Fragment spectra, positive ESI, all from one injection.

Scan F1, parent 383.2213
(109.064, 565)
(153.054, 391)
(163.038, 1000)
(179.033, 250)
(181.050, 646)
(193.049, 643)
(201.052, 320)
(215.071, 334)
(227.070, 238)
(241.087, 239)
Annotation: Ion formula C24H31O4+; adduct and structure open. Confidence 0.98. Retention time: 6.0 min.
Peak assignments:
241.087: C15H13O3+
227.070: C14H11O3+
215.071: C13H11O3+
193.049: C10H9O4+
181.050: C9H9O4+
179.033: C9H7O4+
163.038: C9H7O3+
153.054: C8H9O3+
109.064: C7H9O+

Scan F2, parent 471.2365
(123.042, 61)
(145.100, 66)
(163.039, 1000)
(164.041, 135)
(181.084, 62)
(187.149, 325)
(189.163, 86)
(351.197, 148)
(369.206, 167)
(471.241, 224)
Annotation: Ion formula C27H35O7+; adduct and structure open. Class: Benzofurans. Confidence 0.99. Retention time: 6.2 min.
Peak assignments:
471.241: C27H35O7+ precursor
369.206: C23H29O4+
351.197: C23H27O3+
189.163: C14H21+
187.149: C14H19+
163.039: C9H7O3+

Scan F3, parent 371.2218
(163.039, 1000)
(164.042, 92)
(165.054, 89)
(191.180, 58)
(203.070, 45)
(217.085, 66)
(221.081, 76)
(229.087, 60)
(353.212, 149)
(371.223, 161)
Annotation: Ion formula C23H31O4+; adduct and structure open. Confidence 1.00. Retention time: 5.9 min.
Peak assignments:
371.223: C23H31O4+ precursor
353.212: C23H29O3+ (H2O lost)
229.087: C14H13O3+
221.081: C12H13O4+
217.085: C13H13O3+
203.070: C12H11O3+
191.180: C14H23+
165.054: C9H9O3+
163.039: C9H7O3+

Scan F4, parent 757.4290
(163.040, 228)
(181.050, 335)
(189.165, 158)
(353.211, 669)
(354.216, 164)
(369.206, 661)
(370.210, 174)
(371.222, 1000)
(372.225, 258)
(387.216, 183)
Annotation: Ion C46H61O9+, likely [M+H]+ of C46H60O9; structure open. Confidence 0.90. Retention time: 5.7 min.
Peak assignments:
387.216: C23H31O5+
371.222: C23H31O4+
369.206: C23H29O4+
353.211: C23H29O3+
189.165: C14H21+
181.050: C9H9O4+
163.040: C9H7O3+

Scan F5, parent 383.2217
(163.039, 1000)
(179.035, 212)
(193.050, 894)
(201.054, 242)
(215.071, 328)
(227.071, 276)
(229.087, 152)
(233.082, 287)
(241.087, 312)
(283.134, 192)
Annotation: Ion formula C24H31O4+; adduct and structure open. Confidence 1.00. Retention time: 5.5 min.
Peak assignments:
283.134: C18H19O3+
241.087: C15H13O3+
233.082: C13H13O4+
229.087: C14H13O3+
227.071: C14H11O3+
215.071: C13H11O3+
201.054: C12H9O3+
193.050: C10H9O4+
179.035: C9H7O4+
163.039: C9H7O3+

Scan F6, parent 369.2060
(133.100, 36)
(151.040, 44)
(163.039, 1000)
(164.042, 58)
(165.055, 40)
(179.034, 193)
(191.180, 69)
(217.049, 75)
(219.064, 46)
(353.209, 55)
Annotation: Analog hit: Myrothecisin D | CC1CCC2C(=CCC(O)C2(C)C)C1(C)Cc1c(O)cc(CO)c(C=O)c1O | [M+H-H2O]+ | delta -2.0157 | -H2. That gives C23H29O4+. Treat the relationship as a lead only. Retention time: 6.4 min.
Peak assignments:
191.180: C14H23+
179.034: C9H7O4+
165.055: C9H9O3+
163.039: C9H7O3+
151.040: C8H7O3+
133.100: C10H13+

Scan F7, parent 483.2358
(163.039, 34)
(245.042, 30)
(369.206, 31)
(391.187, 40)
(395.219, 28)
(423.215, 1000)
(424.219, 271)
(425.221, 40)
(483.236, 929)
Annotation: Ion C26H36NaO7+, likely [M+Na]+ of C26H36O7; structure open. Confidence 0.91. Retention time: 5.3 min.
Peak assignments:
483.236: C26H36NaO7+ precursor
423.215: C24H32NaO5+ (C2H4O2 lost)

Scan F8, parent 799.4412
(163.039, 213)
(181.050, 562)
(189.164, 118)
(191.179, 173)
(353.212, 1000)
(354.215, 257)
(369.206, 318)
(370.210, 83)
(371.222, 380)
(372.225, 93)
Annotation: Unknown. Retention time: 6.2 min.

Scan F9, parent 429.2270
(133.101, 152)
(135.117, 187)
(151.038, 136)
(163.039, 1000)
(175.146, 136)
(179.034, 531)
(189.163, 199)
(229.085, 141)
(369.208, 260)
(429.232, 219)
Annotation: Ion formula C25H33O6+; adduct and structure open. Confidence 0.99. Retention time: 5.5 min.
Peak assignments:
429.232: C25H33O6+ precursor
369.208: C23H29O4+ (C2H4O2 lost)
229.085: C14H13O3+
189.163: C14H21+
179.034: C9H7O4+
163.039: C9H7O3+
151.038: C8H7O3+
135.117: C10H15+
133.101: C10H13+

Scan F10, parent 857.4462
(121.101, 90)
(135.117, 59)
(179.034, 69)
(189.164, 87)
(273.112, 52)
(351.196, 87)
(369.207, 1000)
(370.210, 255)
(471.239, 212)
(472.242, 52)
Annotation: Ion formula C50H65O12+; adduct and structure open. Confidence 0.92. Retention time: 6.5 min.
Peak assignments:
471.239: C27H35O7+
369.207: C23H29O4+
351.196: C23H27O3+
273.112: C16H17O4+
189.164: C14H21+
179.034: C9H7O4+
135.117: C10H15+
121.101: C9H13+

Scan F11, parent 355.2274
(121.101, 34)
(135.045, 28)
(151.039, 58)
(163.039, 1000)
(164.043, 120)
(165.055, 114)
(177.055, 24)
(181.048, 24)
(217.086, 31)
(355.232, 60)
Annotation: Ion formula C23H31O3+; adduct and structure open. Class: Prenol lipids. Confidence 0.98. Retention time: 5.7 min.
Peak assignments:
165.055: C9H9O3+
163.039: C9H7O3+
151.039: C8H7O3+

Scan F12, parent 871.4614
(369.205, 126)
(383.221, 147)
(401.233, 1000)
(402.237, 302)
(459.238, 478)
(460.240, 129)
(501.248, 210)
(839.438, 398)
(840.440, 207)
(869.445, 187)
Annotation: No annotation. Retention time: 5.7 min.

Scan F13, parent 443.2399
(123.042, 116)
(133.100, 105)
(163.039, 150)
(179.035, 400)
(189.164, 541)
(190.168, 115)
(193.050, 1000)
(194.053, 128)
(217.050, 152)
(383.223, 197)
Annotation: Ion formula C26H35O6+; adduct and structure open. Confidence 0.99. Retention time: 6.0 min.
Peak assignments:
383.223: C24H31O4+ (C2H4O2 lost)
217.050: C12H9O4+
193.050: C10H9O4+
189.164: C14H21+
179.035: C9H7O4+
163.039: C9H7O3+
133.100: C10H13+

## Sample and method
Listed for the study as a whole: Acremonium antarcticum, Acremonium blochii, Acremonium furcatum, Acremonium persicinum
Instrument: impact HD
Preparation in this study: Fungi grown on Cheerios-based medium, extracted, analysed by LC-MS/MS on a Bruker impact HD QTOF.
Medium: Cheerios-based medium
Method: LC-MS/MS, Bruker impact HD
Data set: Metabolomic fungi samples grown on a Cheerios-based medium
